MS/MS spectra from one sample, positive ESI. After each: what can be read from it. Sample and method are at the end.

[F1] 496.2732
70.0656 [6%] (C4H8N+)
86.0967 [5%] (C5H12N+)
95.0858 [6%] (C7H11+)
105.0702 [6%] (C8H9+)
119.0860 [7%] (C9H11+)
126.0222 [100%] (C2H8NO3S+)
131.0865 [5%] (C10H11+)
133.1020 [6%] (C10H13+)
135.1174 [5%] (C10H15+)
145.1017 [8%] (C11H13+)
147.1173 [6%] (C11H15+)
149.0966 [5%] (C10H13O+)
157.1014 [8%] (C12H13+)
159.1170 [8%] (C12H15+)
161.0963 [6%] (C11H13O+)
165.0916 [12%] (C10H13O2+)
171.1171 [4%] (C13H15+)
185.1336 [7%] (C14H17+)
187.1487 [5%] (C14H19+)
196.0278 [24%] (C5H10NO5S+)
199.1492 [6%] (C15H19+)
208.0642 [21%] (C7H14NO4S+)
209.1329 [6%] (C16H17+)
211.1489 [11%] (C16H19+)
225.1644 [7%] (C17H21+)
235.1487 [6%] (C18H19+)
255.2102 [5%] (C19H27+)
261.1643 [4%] (C20H21+)
293.2271 [8%] (C22H29+)
312.2420 [4%]
317.2266 [9%] (C24H29+)
321.0364 [5%]
335.2373 [17%] (C24H31O+)
353.2470 [7%] (C24H33O2+)
460.2534 [6%] (C26H38NO4S+ loss of 2 H2O)
478.2629 [6%] (C26H40NO5S+ loss of H2O)
Call: Composition C26H42NO6S+; not identified further. Class: Steroids and steroid derivatives. Retention 3.1 min.

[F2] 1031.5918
126.0221 [100%] (C2H8NO3S+)
147.1170 [4%]
159.1168 [7%] (C12H15+)
161.1324 [7%] (C12H17+)
199.1485 [3%]
208.0640 [4%] (C7H14NO4S+)
319.2419 [5%]
337.2524 [10%]
355.2631 [5%] (C24H35O2+)
462.2671 [9%]
480.2776 [15%]
481.2809 [4%]
Call: Composition C52H91N2O14S2+; not identified further. Class: Steroids and steroid derivatives. Retention 3.2 min.
Structure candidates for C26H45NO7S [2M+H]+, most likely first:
  taurohyocholic acid, CC(CCC(=O)NCCS(=O)(=O)O)C1CCC2C3C(O)C(O)C4CC(O)CCC4(C)C3CCC12C (30%)
  not listed (70%)

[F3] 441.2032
145.0287 [23%] (C9H5O2+)
177.0549 [100%] (C10H9O3+ feruloyl acylium)
178.0582 [12%]
248.1281 [4%] (C14H18NO3+)
265.1547 [29%] (C14H21N2O3+)
266.1584 [5%]
Call: [M+H]+ of Diferuloyl putrescine (C24H28N2O6); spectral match. COc1cc(C=CC(=O)NCCCCNC(=O)C=Cc2ccc(O)c(OC)c2)ccc1O. (Benzenoids > Phenols). Retention 3.3 min.

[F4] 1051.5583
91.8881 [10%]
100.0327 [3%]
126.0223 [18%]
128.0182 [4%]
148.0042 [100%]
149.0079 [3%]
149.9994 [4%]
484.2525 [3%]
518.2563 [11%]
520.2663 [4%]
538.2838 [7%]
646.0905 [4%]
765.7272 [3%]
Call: No confident match or formula. Retention 3.4 min.

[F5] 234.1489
59.0496 [11%] (C3H7O+)
79.0947 [3%]
82.0197 [3%]
91.8895 [3%]
148.0760 [24%] (C9H10NO+ loss of C5H10O)
150.0916 [3%] (C9H12NO+ loss of C5H8O)
156.0168 [3%]
159.1954 [3%]
162.0911 [6%] (C10H12NO+ loss of C4H8O)
163.0998 [4%]
176.1073 [18%] (C11H14NO+ loss of C3H6O)
178.1233 [4%] (C11H16NO+ loss of C3H4O)
188.1072 [9%] (C12H14NO+ loss of C2H6O)
191.8448 [4%]
192.1386 [23%] (C12H18NO+ loss of C2H2O)
201.1151 [19%] (C13H15NO+•)
202.1188 [5%]
216.1383 [57%] (C14H18NO+ loss of H2O)
217.1416 [13%]
224.0133 [3%]
234.1489 [100%] (precursor)
Call: Composition C14H20NO2+; not identified further. Retention 3.0 min.

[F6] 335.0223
255.0652 [100%] (C15H11O4+ loss of SO3)
256.0685 [18%]
335.0220 [10%] (precursor)
Call: C15H11O7S+; most likely C15H10O7S as [M+H]+. No structure assigned. Retention 3.0 min.
Structure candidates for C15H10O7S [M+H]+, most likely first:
  Daidzein 4'-sulfate, O=c1c(-c2ccc(OS(=O)(=O)O)cc2)coc2cc(O)ccc12 (19%)
  [3-(4-hydroxyphenyl)-4-oxochromen-7-yl] hydrogen sulfate, O=c1c(-c2ccc(O)cc2)coc2cc(OS(=O)(=O)O)ccc12 (6%)
  not listed (75%)

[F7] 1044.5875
126.0222 [100%] (C2H8NO3S+)
159.1170 [4%]
335.2371 [10%]
353.2479 [5%]
371.2576 [4%]
460.2515 [3%]
478.2627 [8%]
496.2729 [24%]
497.2742 [6%]
Call: C52H90N3O14S2+; most likely C26H43NO7S as [2M+NH4]+. No structure assigned. Class: Steroids and steroid derivatives. Another ion of the same compound would help confirm this. Retention 3.5 min.

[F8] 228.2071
57.0704 [3%]
72.0811 [100%] (C4H10N+)
73.0845 [5%]
156.1384 [44%] (C9H18NO+ loss of C3H8N2)
157.1416 [6%]
183.1496 [44%] (C10H19N2O+ loss of C2H7N)
184.1529 [5%]
Call: Composition C12H26N3O+; not identified further. Retention 3.2 min.

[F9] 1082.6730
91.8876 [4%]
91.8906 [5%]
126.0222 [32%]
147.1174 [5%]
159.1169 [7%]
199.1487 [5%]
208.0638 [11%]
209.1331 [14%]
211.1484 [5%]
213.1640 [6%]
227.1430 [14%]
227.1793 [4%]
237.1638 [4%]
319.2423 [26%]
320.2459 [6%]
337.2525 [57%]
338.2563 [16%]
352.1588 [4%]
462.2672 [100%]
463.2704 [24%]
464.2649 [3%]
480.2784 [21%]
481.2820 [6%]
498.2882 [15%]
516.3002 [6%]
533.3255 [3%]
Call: Unknown. Retention 3.5 min.

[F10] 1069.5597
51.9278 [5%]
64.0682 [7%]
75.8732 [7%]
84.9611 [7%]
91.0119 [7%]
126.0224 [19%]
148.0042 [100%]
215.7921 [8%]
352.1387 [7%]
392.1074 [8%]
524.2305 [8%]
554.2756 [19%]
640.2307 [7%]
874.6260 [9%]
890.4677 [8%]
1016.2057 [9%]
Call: No annotation. Retention 3.4 min.

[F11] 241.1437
55.0548 [13%] (C4H7+)
57.0340 [73%] (C3H5O+)
60.0812 [10%]
67.0546 [14%] (C5H7+)
69.0703 [7%] (C5H9+)
71.0132 [6%] (C3H3O2+)
79.0545 [48%] (C6H7+)
81.0700 [12%] (C6H9+)
83.0494 [11%] (C5H7O+)
83.0857 [34%] (C6H11+)
93.0232 [6%]
93.0700 [100%] (C7H9+)
95.0856 [13%] (C7H11+)
105.0698 [7%] (C8H9+)
107.0703 [6%] (C4H11O3+)
107.0856 [13%] (C8H11+)
119.0855 [5%] (C9H11+)
121.1015 [84%] (C9H13+)
122.1047 [7%]
123.0807 [10%] (C8H11O+)
131.0859 [19%] (C10H11+)
139.1123 [38%] (C9H15O+)
149.0962 [16%] (C10H13O+ loss of C3H8O3)
159.9686 [6%]
165.1283 [7%] (C11H17O+ loss of C2H4O3)
167.1068 [14%] (C10H15O2+ loss of C3H6O2)
241.1433 [24%] (precursor)
Call: Composition C13H21O4+; not identified further. Retention 3.1 min.

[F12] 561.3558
81.0701 [8%] (C6H9+)
91.8882 [5%]
107.0856 [8%] (C8H11+)
126.0222 [76%] (C2H8NO3S+)
131.0859 [5%] (C10H11+)
133.1015 [6%] (C10H13+)
145.1016 [8%] (C11H13+)
156.0326 [9%] (C3H10NO4S+)
157.1012 [6%] (C12H13+)
159.1170 [17%] (C12H15+)
161.1327 [6%] (C12H17+)
171.1170 [5%] (C13H15+)
183.1173 [5%] (C14H15+)
185.1329 [7%] (C14H17+)
197.1330 [5%] (C15H17+)
199.1485 [17%] (C15H19+)
208.0641 [27%] (C7H14NO4S+)
209.1328 [35%]
210.1364 [6%]
211.1484 [9%] (C16H19+)
213.1640 [15%] (C16H21+)
223.1483 [6%]
225.1643 [8%] (C17H21+)
227.1431 [32%] (C16H19O+)
227.1793 [13%] (C17H23+)
228.1467 [7%]
241.1950 [10%] (C18H25+)
319.2422 [40%] (C16H35N2O2S+)
320.2444 [11%]
337.2527 [80%] (C16H37N2O3S+)
338.2560 [21%]
462.2673 [100%] (C26H40NO4S+ loss of C2H13NO3)
463.2707 [36%]
464.2689 [9%]
480.2774 [18%] (C26H42NO5S+ loss of C2H11NO2)
481.2810 [6%]
Call: C28H53N2O7S+; most likely C28H49NO7S as [M+NH4]+. No structure assigned. Retention 3.6 min.

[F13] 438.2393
72.0811 [30%] (C4H10N+)
119.0494 [4%] (C8H7O+)
147.0443 [98%] (C9H7O2+ coumaroyl acylium)
148.0476 [10%]
203.1185 [9%] (C12H15N2O+)
204.1022 [100%] (C12H14NO2+)
205.1057 [13%]
218.1177 [6%]
221.1286 [11%] (C12H17N2O2+)
274.1915 [9%] (C16H24N3O+)
275.1755 [19%] (C16H23N2O2+)
276.1788 [4%]
292.2020 [60%] (C16H26N3O2+)
293.2055 [11%]
438.2389 [28%] (precursor)
Call: Level 2: Dicoumaroyl Spermidine | C25H31N3O4 | [M+H]+ | O=C(C=Cc1ccc(O)cc1)NCCCCNCCCNC(=O)C=Cc1ccc(O)cc1. Retention 2.9 min.

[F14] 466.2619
70.0655 [7%] (C4H8N+)
72.0810 [5%] (C4H10N+)
73.0286 [6%] (C3H5O2+)
81.0700 [4%] (C6H9+)
84.0809 [6%] (C5H10N+)
86.0966 [5%] (C5H12N+)
89.0598 [12%]
91.8897 [4%]
93.0700 [7%] (C7H9+)
107.0856 [9%] (C8H11+)
109.1017 [5%] (C8H13+)
119.0857 [5%] (C9H11+)
121.1016 [5%] (C9H13+)
126.0222 [100%] (C2H8NO3S+)
131.0858 [6%] (C10H11+)
133.0865 [4%]
133.1014 [8%] (C10H13+)
147.1167 [6%] (C11H15+)
157.1010 [4%] (C12H13+)
159.1170 [11%] (C12H15+)
161.1328 [11%] (C12H17+)
175.1484 [7%] (C13H19+)
177.0555 [5%] (C10H9O3+)
185.1325 [7%] (C14H17+)
199.1487 [6%] (C15H19+)
204.1023 [7%] (C12H14NO2+)
215.1436 [8%] (C15H19O+)
226.2685 [5%]
273.0757 [7%]
281.2262 [11%] (C21H29+)
295.2421 [8%] (C22H31+)
305.2274 [7%] (C23H29+)
323.2374 [22%] (C23H31O+)
341.2477 [10%] (C23H33O2+)
388.4545 [4%]
466.2627 [7%] (precursor)
Call: Composition C25H40NO5S+; not identified further. Class: Steroids and steroid derivatives. Retention 3.1 min.

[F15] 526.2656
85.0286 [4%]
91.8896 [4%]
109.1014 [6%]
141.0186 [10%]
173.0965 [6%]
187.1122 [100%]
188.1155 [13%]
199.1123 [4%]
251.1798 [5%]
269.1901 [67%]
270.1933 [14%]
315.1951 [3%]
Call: No confident match or formula. Retention 3.5 min.

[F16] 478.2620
70.0655 [9%] (C4H8N+)
86.0967 [6%] (C5H12N+)
91.8893 [7%]
93.0701 [7%] (C7H9+)
95.0856 [14%] (C7H11+)
107.0856 [8%] (C8H11+)
109.1014 [8%] (C8H13+)
116.0709 [12%] (C5H10NO2+)
119.0858 [9%] (C9H11+)
120.0810 [12%] (C8H10N+)
121.1014 [6%] (C9H13+)
126.0222 [100%] (C2H8NO3S+)
145.1015 [12%] (C11H13+)
157.1015 [11%] (C12H13+)
183.1174 [13%] (C14H15+)
187.1447 [11%]
197.1329 [11%] (C15H17+)
199.1486 [11%] (C15H19+)
208.0642 [16%] (C7H14NO4S+)
209.1328 [15%] (C16H17+)
211.1485 [13%] (C16H19+)
223.1484 [10%] (C17H19+)
225.1641 [12%] (C17H21+)
227.1434 [15%] (C16H19O+)
235.1482 [10%] (C18H19+)
241.1588 [6%] (C17H21O+)
253.1584 [10%] (C18H21O+)
261.1632 [9%] (C20H21+)
263.1390 [7%]
317.2266 [29%] (C24H29+)
318.2299 [8%]
335.2370 [56%] (C24H31O+)
336.2409 [16%]
353.2484 [9%] (C24H33O2+)
460.2521 [12%] (C26H38NO4S+ loss of H2O)
478.2625 [10%] (precursor)
Call: Composition C26H40NO5S+; not identified further. Class: Steroids and steroid derivatives. Retention 3.0 min.

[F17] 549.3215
81.0700 [6%] (C6H9+)
95.0856 [7%] (C7H11+)
105.0700 [4%] (C8H9+)
107.0857 [7%] (C8H11+)
121.1014 [6%] (C9H13+)
126.0222 [100%] (C2H8NO3S+)
145.1015 [8%] (C11H13+)
147.1171 [5%] (C11H15+)
157.1014 [5%] (C12H13+)
159.1169 [13%] (C12H15+)
161.1326 [5%] (C12H17+)
171.1171 [10%] (C13H15+)
173.1327 [6%] (C13H17+)
185.1329 [6%] (C14H17+)
197.1330 [20%] (C15H17+)
199.1486 [14%] (C15H19+)
206.0487 [5%] (C7H12NO4S+)
211.1484 [7%] (C16H19+)
213.1641 [13%] (C16H21+)
215.1431 [5%] (C15H19O+)
224.0588 [12%] (C7H14NO5S+)
225.1274 [7%]
227.1796 [6%] (C17H23+)
253.1952 [21%] (C19H25+)
283.2422 [5%] (C21H31+)
307.2421 [32%]
308.2453 [8%]
317.2265 [5%] (C16H33N2O2S+)
335.2371 [23%]
336.2405 [6%]
350.1421 [5%]
353.2476 [6%]
460.2517 [10%] (C26H38NO4S+ loss of H11NO4)
478.2623 [62%] (C26H40NO5S+ loss of H9NO3)
479.2655 [19%]
496.2732 [6%] (C26H42NO6S+ loss of 2 H2O + NH3)
Call: C26H49N2O8S+; most likely C26H45NO8S as [M+NH4]+. No structure assigned. Class: Steroids and steroid derivatives. Retention 3.4 min.
Structure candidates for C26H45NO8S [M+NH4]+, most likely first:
  CC(CC(O)C(=O)NCCS(=O)(=O)O)C1CCC2C3C(O)CC4CC(O)CCC4(C)C3CC(O)C12C (11%)
  CC(CC(O)C(=O)NCCS(=O)(=O)O)C1CC(O)C2C3C(O)CC4CC(O)CCC4(C)C3CCC12C (3%)
  not listed (86%)

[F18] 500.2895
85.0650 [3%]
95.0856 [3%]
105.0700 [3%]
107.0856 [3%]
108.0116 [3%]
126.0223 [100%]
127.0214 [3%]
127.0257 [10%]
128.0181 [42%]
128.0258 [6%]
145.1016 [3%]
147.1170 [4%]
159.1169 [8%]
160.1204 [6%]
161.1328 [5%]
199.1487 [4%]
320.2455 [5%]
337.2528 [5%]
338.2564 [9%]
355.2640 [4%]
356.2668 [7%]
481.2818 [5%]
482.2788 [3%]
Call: No annotation. Retention 3.4 min.

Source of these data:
Organism: Mus musculus
Instrument: Q Exactive
Treatment: mono-colonized with Bifidobacterium breve
Material: feces
Title: Mono-Colonized GF Reporter Mice
Tags: Germ-free, Mouse
Repository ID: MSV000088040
